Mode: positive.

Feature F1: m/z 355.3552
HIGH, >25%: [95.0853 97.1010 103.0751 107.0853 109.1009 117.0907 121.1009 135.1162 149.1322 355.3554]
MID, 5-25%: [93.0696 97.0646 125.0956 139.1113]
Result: Composition C23H47O2+; not identified further. (p = 0.99). Retention 56.2 min.

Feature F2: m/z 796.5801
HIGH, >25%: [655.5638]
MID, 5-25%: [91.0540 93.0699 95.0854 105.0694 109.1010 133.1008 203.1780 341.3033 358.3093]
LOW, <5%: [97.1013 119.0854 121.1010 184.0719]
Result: Lipid: PE 40:4 (C45H82NO8P, [M+H]+). Retention 58.3 min.

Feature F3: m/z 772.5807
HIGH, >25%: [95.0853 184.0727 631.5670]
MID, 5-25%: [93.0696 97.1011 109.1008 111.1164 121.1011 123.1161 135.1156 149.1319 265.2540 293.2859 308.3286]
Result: Composition C43H83NO8P+; not identified further. (p = 1.00). Retention 58.4 min.

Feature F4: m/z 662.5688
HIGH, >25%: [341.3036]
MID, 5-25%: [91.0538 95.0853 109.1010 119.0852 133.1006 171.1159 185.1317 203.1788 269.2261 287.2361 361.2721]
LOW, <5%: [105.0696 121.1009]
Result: Level 3: DG 18:0_20:4 | C41H72O5 | [M+NH4]+. Retention 61.5 min.

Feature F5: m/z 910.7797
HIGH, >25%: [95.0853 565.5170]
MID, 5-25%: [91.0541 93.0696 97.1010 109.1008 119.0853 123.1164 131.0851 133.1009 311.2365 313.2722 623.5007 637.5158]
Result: [M+NH4]+ of TG 55:6, C58H100O6 (rule-based lipid annotation). Retention 70.9 min.

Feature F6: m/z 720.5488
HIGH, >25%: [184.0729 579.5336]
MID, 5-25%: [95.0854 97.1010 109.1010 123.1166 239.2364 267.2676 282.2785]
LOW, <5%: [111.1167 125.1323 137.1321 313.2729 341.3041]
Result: Composition C39H79NO8P+; not identified further. (p = 1.00). Retention 57.9 min.

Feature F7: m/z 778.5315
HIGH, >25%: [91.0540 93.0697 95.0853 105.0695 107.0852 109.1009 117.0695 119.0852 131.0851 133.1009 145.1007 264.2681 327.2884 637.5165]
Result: Composition C44H77NO8P+; not identified further. (p = 0.97). Retention 54.1 min.

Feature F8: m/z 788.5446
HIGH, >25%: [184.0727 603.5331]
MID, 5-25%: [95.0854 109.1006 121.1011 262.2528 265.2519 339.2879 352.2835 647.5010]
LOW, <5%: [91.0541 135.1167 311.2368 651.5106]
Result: Likely formula C42H78NO10P ([M+H]+, ion C42H79NO10P+). (p = 0.96). Retention 50.5 min.

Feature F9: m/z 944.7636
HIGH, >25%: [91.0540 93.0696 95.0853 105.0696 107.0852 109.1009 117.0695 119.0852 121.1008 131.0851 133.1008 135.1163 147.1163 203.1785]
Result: Likely formula C61H98O6 ([M+NH4]+, ion C61H102NO6+). (p = 0.97). Retention 69.1 min.

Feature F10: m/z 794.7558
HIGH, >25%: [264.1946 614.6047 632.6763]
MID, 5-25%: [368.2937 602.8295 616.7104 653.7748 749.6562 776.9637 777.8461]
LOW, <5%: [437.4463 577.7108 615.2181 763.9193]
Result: Composition C50H100NO5+; not identified further. (p = 0.92). Retention 69.1 min.

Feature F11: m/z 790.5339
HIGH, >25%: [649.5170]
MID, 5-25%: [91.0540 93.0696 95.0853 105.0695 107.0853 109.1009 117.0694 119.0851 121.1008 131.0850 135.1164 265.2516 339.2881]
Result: Fragments are those of a phosphatidylethanolamine. Mass fits PE 40:7, C45H76NO8P, as [M+H]+. Retention 52.4 min.

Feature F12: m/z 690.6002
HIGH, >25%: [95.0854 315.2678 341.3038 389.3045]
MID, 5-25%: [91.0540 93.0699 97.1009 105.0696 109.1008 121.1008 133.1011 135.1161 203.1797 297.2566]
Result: Ion formula probably C43H80NO5+. Retention 63.2 min.

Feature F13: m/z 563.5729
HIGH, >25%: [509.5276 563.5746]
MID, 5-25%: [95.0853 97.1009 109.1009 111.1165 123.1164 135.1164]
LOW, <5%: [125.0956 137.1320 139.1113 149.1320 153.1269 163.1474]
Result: Ion formula probably C38H75O2+. This ion alone may not settle the call. (p = 0.63). Retention 69.0 min.

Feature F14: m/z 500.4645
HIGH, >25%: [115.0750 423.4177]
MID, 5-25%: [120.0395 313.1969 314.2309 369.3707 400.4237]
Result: Composition C30H62NO4+; not identified further. (p = 0.96). Retention 60.6 min.

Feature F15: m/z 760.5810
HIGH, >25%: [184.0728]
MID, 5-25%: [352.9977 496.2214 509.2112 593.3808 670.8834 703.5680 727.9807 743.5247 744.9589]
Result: Fragments are those of a phosphatidylcholine. Mass fits PC 34:1, C42H82NO8P, as [M+H]+. Retention 67.6 min.

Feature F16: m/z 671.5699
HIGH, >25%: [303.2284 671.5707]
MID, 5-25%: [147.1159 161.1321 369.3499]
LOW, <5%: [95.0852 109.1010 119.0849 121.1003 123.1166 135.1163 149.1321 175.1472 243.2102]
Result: C45H76O2, [M+Na]+: CE 18:2 or an isomer (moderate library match). Retention 73.0 min.

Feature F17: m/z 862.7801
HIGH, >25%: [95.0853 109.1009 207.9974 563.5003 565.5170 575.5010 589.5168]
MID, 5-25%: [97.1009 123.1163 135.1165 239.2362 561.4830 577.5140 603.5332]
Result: Lipid: TG 51:2 (C54H100O6, [M+NH4]+). Retention 71.3 min.

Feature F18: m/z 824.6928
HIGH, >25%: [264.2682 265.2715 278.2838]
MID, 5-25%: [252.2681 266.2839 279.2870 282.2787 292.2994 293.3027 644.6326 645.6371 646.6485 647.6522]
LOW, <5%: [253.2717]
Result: HexCer 43:2;O2, C49H93NO8, [M+H]+; hexosylceramide by its class-specific fragments. Retention 63.8 min.

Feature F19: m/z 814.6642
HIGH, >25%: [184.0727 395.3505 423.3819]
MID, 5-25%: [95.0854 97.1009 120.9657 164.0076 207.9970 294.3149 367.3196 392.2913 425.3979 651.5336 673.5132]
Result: Composition C47H93NO7P+; not identified further. Class: Glycerophospholipids. (p = 0.97). Retention 66.3 min.

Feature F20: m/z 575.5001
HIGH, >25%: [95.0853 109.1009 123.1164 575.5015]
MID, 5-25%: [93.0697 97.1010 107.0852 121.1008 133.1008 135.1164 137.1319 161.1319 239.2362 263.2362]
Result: Composition C37H67O4+; not identified further. (p = 0.99). Retention 53.1 min.

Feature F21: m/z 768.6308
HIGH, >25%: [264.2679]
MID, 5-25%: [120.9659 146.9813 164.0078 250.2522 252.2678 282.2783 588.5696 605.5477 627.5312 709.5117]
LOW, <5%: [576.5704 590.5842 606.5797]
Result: HexCer 18:1;O2/21:1, C45H85NO8, [M+H]+; hexosylceramide by its class-specific fragments. Retention 59.0 min.

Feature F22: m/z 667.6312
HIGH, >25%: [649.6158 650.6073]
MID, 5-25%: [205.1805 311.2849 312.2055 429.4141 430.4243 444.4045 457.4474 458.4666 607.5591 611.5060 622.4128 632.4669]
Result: Composition C41H83N2O4+; not identified further. (p = 0.96). Retention 69.0 min.

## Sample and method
Species: Mus musculus
Acquired on: LTQ Orbitrap Velos
Treatment: wild-type West Nile virus
Extract: MPLEx chloroform/methanol, lipid phase
Time: 6 days
Method: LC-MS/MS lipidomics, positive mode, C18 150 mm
Strain: C57BL/6J
Material: brain cortex
Data set: Mouse cortex lipidome response to West Nile Virus
Tags: omics, lipidomics, WNV
